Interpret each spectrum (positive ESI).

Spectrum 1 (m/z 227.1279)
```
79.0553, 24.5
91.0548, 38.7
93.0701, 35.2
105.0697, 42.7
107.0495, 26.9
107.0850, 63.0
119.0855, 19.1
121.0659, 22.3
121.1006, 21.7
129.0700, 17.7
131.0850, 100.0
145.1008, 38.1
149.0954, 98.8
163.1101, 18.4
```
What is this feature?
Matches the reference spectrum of 12-hydroxyjasmonic acid. Formula C12H18O4, ion [M+H]+, structure O=C(O)CC1CCC(=O)C1CC=CCCO. RT 3.2 min.
Fragment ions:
- 149.0954: C10H13O+ loss of C2H6O3
- 145.1008: C11H13+ loss of CH6O4
- 131.0850: C10H11+ loss of C2H8O4
- 129.0700: C10H9+ loss of C2H10O4
- 121.1006: C9H13+
- 119.0855: C9H11+
- 107.0850: C8H11+
- 107.0495: C7H7O+
- 105.0697: C8H9+
- 93.0701: C7H9+
- 91.0548: C7H7+

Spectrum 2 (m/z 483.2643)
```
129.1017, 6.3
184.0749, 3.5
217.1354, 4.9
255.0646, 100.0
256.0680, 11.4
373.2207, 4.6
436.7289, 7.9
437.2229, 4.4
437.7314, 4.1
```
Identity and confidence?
Unassigned. RT 4.7 min.

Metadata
Source given for the study: food metagenome
Acquired on: maXis
Preparation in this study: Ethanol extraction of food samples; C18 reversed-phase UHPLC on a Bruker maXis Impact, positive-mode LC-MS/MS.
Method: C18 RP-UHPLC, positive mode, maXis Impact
Material: tofu
Food group: Tofu
Extract: ethanol
Data set: GFOP - Food - Plate15 grain
Tags: Global FoodOmics, GFOP, food, grain, metabolome, microbiome
